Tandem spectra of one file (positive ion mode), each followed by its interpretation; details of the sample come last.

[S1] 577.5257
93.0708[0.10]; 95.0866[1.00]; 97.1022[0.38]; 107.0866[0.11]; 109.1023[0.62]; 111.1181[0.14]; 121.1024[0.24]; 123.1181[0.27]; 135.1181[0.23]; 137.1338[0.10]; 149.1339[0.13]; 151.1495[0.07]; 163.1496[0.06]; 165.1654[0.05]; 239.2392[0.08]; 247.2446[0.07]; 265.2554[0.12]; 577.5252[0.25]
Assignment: C37H69O4+; most likely C37H70O5 as [M+H-H2O]+. No structure assigned. Class: Glycerolipids. It comes off at 59.8 min.
Peak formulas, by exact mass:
577.5252: C37H69O4+ (precursor)
265.2554: C18H33O+
247.2446: C18H31+
239.2392: C16H31O+
165.1654: C12H21+
163.1496: C12H19+
151.1495: C11H19+
149.1339: C11H17+
137.1338: C10H17+
135.1181: C10H15+
123.1181: C9H15+
121.1024: C9H13+
111.1181: C8H15+
109.1023: C8H13+
107.0866: C8H11+
97.1022: C7H13+
95.0866: C7H11+
93.0708: C7H9+

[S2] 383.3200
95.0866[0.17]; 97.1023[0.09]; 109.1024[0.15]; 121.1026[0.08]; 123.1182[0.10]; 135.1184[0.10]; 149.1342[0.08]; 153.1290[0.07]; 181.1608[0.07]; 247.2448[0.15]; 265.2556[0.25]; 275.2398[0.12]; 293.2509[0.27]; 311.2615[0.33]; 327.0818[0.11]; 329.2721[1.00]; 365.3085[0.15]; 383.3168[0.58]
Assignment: Composition C23H43O4+; not identified further. It comes off at 48.4 min.
Peak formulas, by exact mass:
383.3168: C23H43O4+ (precursor)
365.3085: C23H41O3+ (H2O lost)
329.2721: C19H37O4+ (C4H6 lost)
311.2615: C19H35O3+ (C4H8O lost)
293.2509: C19H33O2+ (C4H10O2 lost)
265.2556: C18H33O+
247.2448: C18H31+
181.1608: C12H21O+
153.1290: C10H17O+
149.1342: C11H17+
135.1184: C10H15+
123.1182: C9H15+
121.1026: C9H13+
109.1024: C8H13+
97.1023: C7H13+
95.0866: C7H11+

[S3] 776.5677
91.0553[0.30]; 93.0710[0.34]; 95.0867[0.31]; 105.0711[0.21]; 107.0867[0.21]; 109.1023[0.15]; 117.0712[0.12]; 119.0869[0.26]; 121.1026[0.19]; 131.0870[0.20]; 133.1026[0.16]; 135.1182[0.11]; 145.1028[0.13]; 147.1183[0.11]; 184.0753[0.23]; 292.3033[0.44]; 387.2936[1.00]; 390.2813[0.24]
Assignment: Composition C45H79NO7P+; not identified further. Class: Glycerophospholipids. It comes off at 64.1 min.
Peak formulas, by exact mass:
387.2936: C25H39O3+
292.3033: C20H38N+
184.0753: C5H15NO4P+
147.1183: C11H15+
145.1028: C11H13+
135.1182: C10H15+
133.1026: C10H13+
131.0870: C10H11+
121.1026: C9H13+
119.0869: C9H11+
117.0712: C9H9+
109.1023: C8H13+
107.0867: C8H11+
105.0711: C8H9+
95.0867: C7H11+
93.0710: C7H9+
91.0553: C7H7+

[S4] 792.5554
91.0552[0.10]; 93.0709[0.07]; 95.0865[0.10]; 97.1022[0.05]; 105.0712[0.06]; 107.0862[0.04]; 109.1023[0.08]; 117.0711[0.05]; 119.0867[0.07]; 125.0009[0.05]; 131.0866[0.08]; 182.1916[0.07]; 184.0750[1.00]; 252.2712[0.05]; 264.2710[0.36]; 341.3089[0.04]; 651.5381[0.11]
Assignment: Precursor ion composition C45H79NO8P+; no structure assigned. It comes off at 58.9 min.
Peak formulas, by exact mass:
341.3089: C21H41O3+
264.2710: C18H34N+
252.2712: C17H34N+
184.0750: C5H15NO4P+
182.1916: C12H24N+
131.0866: C10H11+
125.0009: C2H6O4P+
119.0867: C9H11+
117.0711: C9H9+
109.1023: C8H13+
107.0862: C8H11+
105.0712: C8H9+
97.1022: C7H13+
95.0865: C7H11+
93.0709: C7H9+
91.0552: C7H7+

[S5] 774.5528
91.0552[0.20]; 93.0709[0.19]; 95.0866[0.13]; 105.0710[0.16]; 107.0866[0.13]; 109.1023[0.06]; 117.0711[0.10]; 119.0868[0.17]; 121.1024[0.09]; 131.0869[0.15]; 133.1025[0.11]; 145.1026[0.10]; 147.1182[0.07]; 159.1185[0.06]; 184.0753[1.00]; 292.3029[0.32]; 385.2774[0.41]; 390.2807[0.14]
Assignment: Composition C45H77NO7P+; not identified further. Class: Glycerophospholipids. It comes off at 63.3 min.
Peak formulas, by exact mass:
292.3029: C20H38N+
184.0753: C5H15NO4P+
159.1185: C12H15+
147.1182: C11H15+
145.1026: C11H13+
133.1025: C10H13+
131.0869: C10H11+
121.1024: C9H13+
119.0868: C9H11+
117.0711: C9H9+
109.1023: C8H13+
107.0866: C8H11+
105.0710: C8H9+
95.0866: C7H11+
93.0709: C7H9+
91.0552: C7H7+

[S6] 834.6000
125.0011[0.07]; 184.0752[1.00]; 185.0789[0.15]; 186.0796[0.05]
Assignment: [M+H]+ of PC 40:6, C48H84NO8P. It comes off at 62.2 min.
Peak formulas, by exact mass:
184.0752: C5H15NO4P+
125.0011: C2H6O4P+

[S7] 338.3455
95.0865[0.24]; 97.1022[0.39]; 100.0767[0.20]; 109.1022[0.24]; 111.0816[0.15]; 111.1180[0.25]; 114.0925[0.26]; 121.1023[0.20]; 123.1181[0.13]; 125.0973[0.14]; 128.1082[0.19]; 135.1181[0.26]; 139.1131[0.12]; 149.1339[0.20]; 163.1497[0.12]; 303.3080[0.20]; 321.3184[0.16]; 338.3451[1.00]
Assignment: [M+H]+ of FA 22:1 amide, C22H43NO. It comes off at 49.1 min.
Peak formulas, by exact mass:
338.3451: C22H44NO+ (precursor)
321.3184: C22H41O+ (NH3 lost)
303.3080: C22H39+ (H2O + NH3 lost)
163.1497: C12H19+
149.1339: C11H17+
139.1131: C9H15O+
135.1181: C10H15+
128.1082: C7H14NO+
125.0973: C8H13O+
123.1181: C9H15+
121.1023: C9H13+
114.0925: C6H12NO+
111.1180: C8H15+
111.0816: C7H11O+
109.1022: C8H13+
100.0767: C5H10NO+
97.1022: C7H13+
95.0865: C7H11+

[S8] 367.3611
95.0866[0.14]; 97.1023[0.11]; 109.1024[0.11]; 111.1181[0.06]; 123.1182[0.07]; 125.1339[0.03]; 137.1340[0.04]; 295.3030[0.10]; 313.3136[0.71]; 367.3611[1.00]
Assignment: Composition C24H47O2+; not identified further. Class: Fatty Acyls. It comes off at 59.2 min.
Peak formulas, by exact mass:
367.3611: C24H47O2+ (precursor)
313.3136: C20H41O2+ (C4H6 lost)
295.3030: C20H39O+ (C4H8O lost)
137.1340: C10H17+
125.1339: C9H17+
123.1182: C9H15+
111.1181: C8H15+
109.1024: C8H13+
97.1023: C7H13+
95.0866: C7H11+

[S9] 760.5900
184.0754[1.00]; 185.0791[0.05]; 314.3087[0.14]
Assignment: [M+H]+ of PC 34:1, C42H82NO8P (rule-based lipid annotation). Sum composition; the individual chains are not resolved. It comes off at 63.4 min.
Peak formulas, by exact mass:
314.3087: C19H40NO2+
184.0754: C5H15NO4P+

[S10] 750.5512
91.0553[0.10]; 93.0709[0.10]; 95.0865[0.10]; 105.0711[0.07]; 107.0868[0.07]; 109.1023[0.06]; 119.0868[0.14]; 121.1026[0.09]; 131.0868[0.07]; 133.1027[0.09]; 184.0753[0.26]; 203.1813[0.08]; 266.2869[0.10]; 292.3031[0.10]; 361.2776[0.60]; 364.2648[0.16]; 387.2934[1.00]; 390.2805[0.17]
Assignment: Composition C43H77NO7P+; not identified further. Class: Glycerophospholipids. It comes off at 58.1 min.
Peak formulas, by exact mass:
387.2934: C25H39O3+
361.2776: C23H37O3+
292.3031: C20H38N+
266.2869: C18H36N+
203.1813: C15H23+
184.0753: C5H15NO4P+
133.1027: C10H13+
131.0868: C10H11+
121.1026: C9H13+
119.0868: C9H11+
109.1023: C8H13+
107.0868: C8H11+
105.0711: C8H9+
95.0865: C7H11+
93.0709: C7H9+
91.0553: C7H7+

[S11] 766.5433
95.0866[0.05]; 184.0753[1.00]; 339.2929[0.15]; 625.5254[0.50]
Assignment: Composition C43H77NO8P+; not identified further. Class: Glycerophospholipids. It comes off at 62.4 min.
Peak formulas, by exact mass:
625.5254: C41H69O4+
339.2929: C21H39O3+
184.0753: C5H15NO4P+
95.0866: C7H11+

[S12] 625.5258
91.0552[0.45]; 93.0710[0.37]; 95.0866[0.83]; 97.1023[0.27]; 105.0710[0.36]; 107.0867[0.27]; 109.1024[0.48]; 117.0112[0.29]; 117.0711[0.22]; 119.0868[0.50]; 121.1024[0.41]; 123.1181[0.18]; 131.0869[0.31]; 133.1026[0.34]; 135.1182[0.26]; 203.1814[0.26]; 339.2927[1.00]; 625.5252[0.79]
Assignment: C41H69O4+; most likely C41H70O5 as [M+H-H2O]+. No structure assigned. Class: Glycerolipids. It comes off at 57.5 min.
Peak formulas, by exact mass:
625.5252: C41H69O4+ (precursor)
339.2927: C21H39O3+
203.1814: C15H23+
135.1182: C10H15+
133.1026: C10H13+
131.0869: C10H11+
123.1181: C9H15+
121.1024: C9H13+
119.0868: C9H11+
117.0711: C9H9+
109.1024: C8H13+
107.0867: C8H11+
105.0710: C8H9+
97.1023: C7H13+
95.0866: C7H11+
93.0710: C7H9+
91.0552: C7H7+

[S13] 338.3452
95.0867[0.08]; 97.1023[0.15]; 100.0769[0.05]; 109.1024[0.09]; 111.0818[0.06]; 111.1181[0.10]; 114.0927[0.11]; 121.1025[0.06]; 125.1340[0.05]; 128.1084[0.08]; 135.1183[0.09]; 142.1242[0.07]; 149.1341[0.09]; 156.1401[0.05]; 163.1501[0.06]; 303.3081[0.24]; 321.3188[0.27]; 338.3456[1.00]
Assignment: C22H44NO+; most likely C22H43NO as [M+H]+. No structure assigned. Class: Fatty Acyls. It comes off at 51.2 min.
Peak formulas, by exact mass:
338.3456: C22H44NO+ (precursor)
321.3188: C22H41O+ (NH3 lost)
303.3081: C22H39+ (H2O + NH3 lost)
163.1501: C12H19+
156.1401: C9H18NO+
149.1341: C11H17+
142.1242: C8H16NO+
135.1183: C10H15+
128.1084: C7H14NO+
125.1340: C9H17+
121.1025: C9H13+
114.0927: C6H12NO+
111.1181: C8H15+
111.0818: C7H11O+
109.1024: C8H13+
100.0769: C5H10NO+
97.1023: C7H13+
95.0867: C7H11+

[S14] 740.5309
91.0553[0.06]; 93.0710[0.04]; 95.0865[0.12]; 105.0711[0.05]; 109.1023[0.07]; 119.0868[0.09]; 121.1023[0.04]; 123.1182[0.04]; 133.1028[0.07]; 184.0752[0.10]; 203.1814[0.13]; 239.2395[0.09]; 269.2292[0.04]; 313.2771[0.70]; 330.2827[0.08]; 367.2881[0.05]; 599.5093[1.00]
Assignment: Composition C41H75NO8P+; not identified further. Class: Glycerophospholipids. It comes off at 62.3 min.
Peak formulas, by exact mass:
599.5093: C39H67O4+
367.2881: C22H39O4+
330.2827: C22H36NO+
313.2771: C19H37O3+
269.2292: C20H29+
239.2395: C16H31O+
203.1814: C15H23+
184.0752: C5H15NO4P+
133.1028: C10H13+
123.1182: C9H15+
121.1023: C9H13+
119.0868: C9H11+
109.1023: C8H13+
105.0711: C8H9+
95.0865: C7H11+
93.0710: C7H9+
91.0553: C7H7+

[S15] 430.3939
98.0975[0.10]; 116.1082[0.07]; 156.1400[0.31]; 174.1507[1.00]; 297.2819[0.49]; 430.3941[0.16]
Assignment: C25H52NO4+; most likely C25H51NO4 as [M+H]+. No structure assigned. Class: Fatty Acyls. It comes off at 47.2 min.
Peak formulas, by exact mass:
430.3941: C25H52NO4+ (precursor)
297.2819: C19H37O2+
174.1507: C9H20NO2+
156.1400: C9H18NO+
116.1082: C6H14NO+
98.0975: C6H12N+
Possible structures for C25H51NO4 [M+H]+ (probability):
17% CCCCCCCCCCCCCCCC(=O)OC(C)CN(CC(C)O)CC(C)O (in silico)
83% none of these

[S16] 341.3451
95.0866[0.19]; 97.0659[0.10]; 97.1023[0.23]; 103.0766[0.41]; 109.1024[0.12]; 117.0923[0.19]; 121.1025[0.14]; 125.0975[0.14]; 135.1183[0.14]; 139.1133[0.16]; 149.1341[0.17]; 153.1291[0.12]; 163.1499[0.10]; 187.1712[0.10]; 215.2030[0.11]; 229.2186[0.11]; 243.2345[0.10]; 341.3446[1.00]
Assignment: C22H45O2+; most likely C22H44O2 as [M+H]+. No structure assigned. Class: Fatty Acyls. It comes off at 62.7 min.
Peak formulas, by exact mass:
341.3446: C22H45O2+ (precursor)
243.2345: C15H31O2+ (C7H14 lost)
229.2186: C14H29O2+
215.2030: C13H27O2+
187.1712: C11H23O2+
163.1499: C12H19+
153.1291: C10H17O+
149.1341: C11H17+
139.1133: C9H15O+
135.1183: C10H15+
125.0975: C8H13O+
121.1025: C9H13+
117.0923: C6H13O2+
109.1024: C8H13+
103.0766: C5H11O2+
97.1023: C7H13+
97.0659: C6H9O+
95.0866: C7H11+
Possible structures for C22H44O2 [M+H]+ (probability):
9% Methyl heneicosanoate, CCCCCCCCCCCCCCCCCCCCC(=O)OC
91% none of these

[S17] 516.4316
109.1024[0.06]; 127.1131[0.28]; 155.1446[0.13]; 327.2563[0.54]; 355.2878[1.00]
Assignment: C29H58NO6+; most likely C29H54O6 as [M+NH4]+. No structure assigned. Class: Glycerolipids. It comes off at 59.3 min.
Peak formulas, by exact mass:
355.2878: C21H39O4+
327.2563: C19H35O4+
155.1446: C10H19O+
127.1131: C8H15O+
109.1024: C8H13+

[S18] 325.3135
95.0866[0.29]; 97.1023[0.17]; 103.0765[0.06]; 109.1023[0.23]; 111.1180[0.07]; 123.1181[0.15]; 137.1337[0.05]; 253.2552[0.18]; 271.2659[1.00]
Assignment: Composition C21H41O2+; not identified further. It comes off at 50.1 min.
Peak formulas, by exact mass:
271.2659: C17H35O2+ (C4H6 lost)
253.2552: C17H33O+ (C4H8O lost)
137.1337: C10H17+
123.1181: C9H15+
111.1180: C8H15+
109.1023: C8H13+
103.0765: C5H11O2+
97.1023: C7H13+
95.0866: C7H11+
Possible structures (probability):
18% cyclobutyl heptadecanoate, CCCCCCCCCCCCCCCCC(=O)OC1CCC1 as [M+H]+
3% CCCCCCCCCCCCCCCCC(=O)OC(C)C(C)O as [M+H-H2O]+
79% none of these

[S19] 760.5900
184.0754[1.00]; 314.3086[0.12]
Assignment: C42H83NO8P+; most likely C42H82NO8P as [M+H]+. No structure assigned. It comes off at 61.2 min.
Peak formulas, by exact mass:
314.3086: C19H40NO2+
184.0754: C5H15NO4P+

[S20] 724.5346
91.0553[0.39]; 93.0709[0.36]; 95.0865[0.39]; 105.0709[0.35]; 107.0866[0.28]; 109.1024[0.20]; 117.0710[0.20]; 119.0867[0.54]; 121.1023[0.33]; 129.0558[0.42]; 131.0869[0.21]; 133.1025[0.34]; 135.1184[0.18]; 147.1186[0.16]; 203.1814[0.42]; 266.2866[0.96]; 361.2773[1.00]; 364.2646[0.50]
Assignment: Composition C41H75NO7P+; not identified further. Class: Glycerophospholipids. It comes off at 57.8 min.
Peak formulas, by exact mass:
361.2773: C23H37O3+
266.2866: C18H36N+
203.1814: C15H23+
147.1186: C11H15+
135.1184: C10H15+
133.1025: C10H13+
131.0869: C10H11+
129.0558: C6H9O3+
121.1023: C9H13+
119.0867: C9H11+
117.0710: C9H9+
109.1024: C8H13+
107.0866: C8H11+
105.0709: C8H9+
95.0865: C7H11+
93.0709: C7H9+
91.0553: C7H7+

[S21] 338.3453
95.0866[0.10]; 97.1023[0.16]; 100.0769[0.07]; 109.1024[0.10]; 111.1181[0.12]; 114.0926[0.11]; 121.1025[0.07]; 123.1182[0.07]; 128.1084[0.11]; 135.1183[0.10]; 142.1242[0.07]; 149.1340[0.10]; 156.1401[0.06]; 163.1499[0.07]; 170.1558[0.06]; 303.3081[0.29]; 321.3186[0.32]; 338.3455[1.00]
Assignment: C22H44NO+; most likely C22H43NO as [M+H]+. No structure assigned. Class: Fatty Acyls. It comes off at 50.0 min.
Peak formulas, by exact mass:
338.3455: C22H44NO+ (precursor)
321.3186: C22H41O+ (NH3 lost)
303.3081: C22H39+ (H2O + NH3 lost)
170.1558: C10H20NO+
163.1499: C12H19+
156.1401: C9H18NO+
149.1340: C11H17+
142.1242: C8H16NO+
135.1183: C10H15+
128.1084: C7H14NO+
123.1182: C9H15+
121.1025: C9H13+
114.0926: C6H12NO+
111.1181: C8H15+
109.1024: C8H13+
100.0769: C5H10NO+
97.1023: C7H13+
95.0866: C7H11+

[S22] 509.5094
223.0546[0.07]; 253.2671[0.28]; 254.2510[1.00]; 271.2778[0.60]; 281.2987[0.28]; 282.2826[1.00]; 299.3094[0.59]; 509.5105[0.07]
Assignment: C32H65N2O2+; most likely C32H64N2O2 as [M+H]+. No structure assigned. Class: Fatty Acyls. It comes off at 62.6 min.
Peak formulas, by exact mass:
509.5105: C32H65N2O2+ (precursor)
299.3094: C18H39N2O+
282.2826: C18H36NO+
281.2987: C18H37N2+
271.2778: C16H35N2O+
254.2510: C16H32NO+
253.2671: C16H33N2+
Possible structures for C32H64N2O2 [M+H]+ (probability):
50% N-[2-(tetradecanoylamino)ethyl]hexadecanamide, CCCCCCCCCCCCCCCC(=O)NCCNC(=O)CCCCCCCCCCCCC
50% none of these

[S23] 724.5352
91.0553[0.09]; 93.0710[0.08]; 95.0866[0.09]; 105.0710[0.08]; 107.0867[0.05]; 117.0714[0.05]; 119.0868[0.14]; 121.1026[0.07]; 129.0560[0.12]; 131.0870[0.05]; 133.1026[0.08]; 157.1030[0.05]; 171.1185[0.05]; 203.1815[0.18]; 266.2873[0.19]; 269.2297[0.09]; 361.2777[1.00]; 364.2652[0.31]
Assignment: Composition C41H75NO7P+; not identified further. Class: Glycerophospholipids. It comes off at 56.4 min.
Peak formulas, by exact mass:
361.2777: C23H37O3+
269.2297: C20H29+
266.2873: C18H36N+
203.1815: C15H23+
171.1185: C13H15+
157.1030: C12H13+
133.1026: C10H13+
131.0870: C10H11+
129.0560: C6H9O3+
121.1026: C9H13+
119.0868: C9H11+
117.0714: C9H9+
107.0867: C8H11+
105.0710: C8H9+
95.0866: C7H11+
93.0710: C7H9+
91.0553: C7H7+

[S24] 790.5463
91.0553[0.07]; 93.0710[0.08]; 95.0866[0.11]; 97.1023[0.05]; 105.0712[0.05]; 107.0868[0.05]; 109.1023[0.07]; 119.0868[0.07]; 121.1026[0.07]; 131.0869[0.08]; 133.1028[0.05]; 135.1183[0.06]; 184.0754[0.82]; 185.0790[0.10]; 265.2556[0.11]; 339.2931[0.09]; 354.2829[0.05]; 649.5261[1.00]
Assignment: Composition C45H77NO8P+; not identified further. Class: Glycerophospholipids. It comes off at 62.1 min.
Peak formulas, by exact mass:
649.5261: C43H69O4+
339.2931: C21H39O3+
265.2556: C18H33O+
184.0754: C5H15NO4P+
135.1183: C10H15+
133.1028: C10H13+
131.0869: C10H11+
121.1026: C9H13+
119.0868: C9H11+
109.1023: C8H13+
107.0868: C8H11+
105.0712: C8H9+
97.1023: C7H13+
95.0866: C7H11+
93.0710: C7H9+
91.0553: C7H7+

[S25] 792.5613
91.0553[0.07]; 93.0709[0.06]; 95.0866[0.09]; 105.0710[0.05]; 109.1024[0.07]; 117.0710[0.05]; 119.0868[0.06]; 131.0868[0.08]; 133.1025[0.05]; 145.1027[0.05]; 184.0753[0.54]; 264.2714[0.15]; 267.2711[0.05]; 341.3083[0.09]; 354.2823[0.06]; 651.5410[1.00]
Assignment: Composition C45H79NO8P+; not identified further. Class: Glycerophospholipids. It comes off at 57.6 min.
Peak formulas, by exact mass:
651.5410: C43H71O4+
341.3083: C21H41O3+
267.2711: C18H35O+
264.2714: C18H34N+
184.0753: C5H15NO4P+
145.1027: C11H13+
133.1025: C10H13+
131.0868: C10H11+
119.0868: C9H11+
117.0710: C9H9+
109.1024: C8H13+
105.0710: C8H9+
95.0866: C7H11+
93.0709: C7H9+
91.0553: C7H7+

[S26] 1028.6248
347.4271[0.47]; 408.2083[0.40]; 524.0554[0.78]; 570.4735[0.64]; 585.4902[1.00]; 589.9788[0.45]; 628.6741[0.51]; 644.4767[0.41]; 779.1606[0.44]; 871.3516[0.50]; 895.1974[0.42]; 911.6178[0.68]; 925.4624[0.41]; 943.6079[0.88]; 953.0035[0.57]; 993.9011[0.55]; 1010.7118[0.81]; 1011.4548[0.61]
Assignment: Unknown. It comes off at 46.0 min.

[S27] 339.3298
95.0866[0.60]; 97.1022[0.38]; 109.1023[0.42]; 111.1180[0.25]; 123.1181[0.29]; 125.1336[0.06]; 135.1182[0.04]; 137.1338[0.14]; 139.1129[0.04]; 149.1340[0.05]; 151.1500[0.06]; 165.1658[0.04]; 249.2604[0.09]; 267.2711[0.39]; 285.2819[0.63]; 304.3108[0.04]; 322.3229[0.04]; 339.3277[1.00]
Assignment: Composition C22H43O2+; not identified further. It comes off at 54.3 min.
Peak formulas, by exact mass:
339.3277: C22H43O2+ (precursor)
285.2819: C18H37O2+ (C4H6 lost)
267.2711: C18H35O+ (C4H8O lost)
249.2604: C18H33+ (C4H10O2 lost)
165.1658: C12H21+
151.1500: C11H19+
149.1340: C11H17+
139.1129: C9H15O+
137.1338: C10H17+
135.1182: C10H15+
125.1336: C9H17+
123.1181: C9H15+
111.1180: C8H15+
109.1023: C8H13+
97.1022: C7H13+
95.0866: C7H11+

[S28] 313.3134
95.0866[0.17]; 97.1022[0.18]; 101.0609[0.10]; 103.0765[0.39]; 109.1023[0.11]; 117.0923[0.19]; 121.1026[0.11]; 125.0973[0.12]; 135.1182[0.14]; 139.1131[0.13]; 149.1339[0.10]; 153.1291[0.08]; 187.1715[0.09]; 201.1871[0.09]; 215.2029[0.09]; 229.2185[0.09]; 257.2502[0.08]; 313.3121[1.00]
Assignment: Composition C20H41O2+; not identified further. Class: Fatty Acyls. It comes off at 59.3 min.
Peak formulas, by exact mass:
313.3121: C20H41O2+ (precursor)
257.2502: C16H33O2+ (C4H8 lost)
229.2185: C14H29O2+ (C6H12 lost)
215.2029: C13H27O2+ (C7H14 lost)
201.1871: C12H25O2+
187.1715: C11H23O2+
153.1291: C10H17O+
149.1339: C11H17+
139.1131: C9H15O+
135.1182: C10H15+
125.0973: C8H13O+
121.1026: C9H13+
117.0923: C6H13O2+
109.1023: C8H13+
103.0765: C5H11O2+
101.0609: C5H9O2+
97.1022: C7H13+
95.0866: C7H11+

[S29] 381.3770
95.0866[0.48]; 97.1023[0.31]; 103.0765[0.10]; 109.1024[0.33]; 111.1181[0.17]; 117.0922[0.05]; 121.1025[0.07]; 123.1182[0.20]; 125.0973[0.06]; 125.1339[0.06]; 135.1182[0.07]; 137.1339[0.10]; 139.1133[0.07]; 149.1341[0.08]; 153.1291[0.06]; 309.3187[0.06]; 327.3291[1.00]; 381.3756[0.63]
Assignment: Composition C25H49O2+; not identified further. Class: Fatty Acyls. It comes off at 61.2 min.
Peak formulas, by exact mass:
381.3756: C25H49O2+ (precursor)
327.3291: C21H43O2+ (C4H6 lost)
309.3187: C21H41O+ (C4H8O lost)
153.1291: C10H17O+
149.1341: C11H17+
139.1133: C9H15O+
137.1339: C10H17+
135.1182: C10H15+
125.1339: C9H17+
125.0973: C8H13O+
123.1182: C9H15+
121.1025: C9H13+
117.0922: C6H13O2+
111.1181: C8H15+
109.1024: C8H13+
103.0765: C5H11O2+
97.1023: C7H13+
95.0866: C7H11+
Possible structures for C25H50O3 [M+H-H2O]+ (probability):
9% 2-hydroxybutyl henicosanoate, CCCCCCCCCCCCCCCCCCCCC(=O)OCC(O)CC
91% none of these

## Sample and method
Source: Mus musculus
Mass spectrometer: LTQ Orbitrap Velos
Preparation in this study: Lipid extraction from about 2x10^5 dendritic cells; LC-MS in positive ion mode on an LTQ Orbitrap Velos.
Sample: time: 8 h; method: lipidomics, positive mode, LTQ Orbitrap Velos; treatment: mock inoculum; material: dendritic cells
Project: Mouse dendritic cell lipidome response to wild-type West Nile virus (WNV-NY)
Keywords: omics, proteomics, West Nile virus
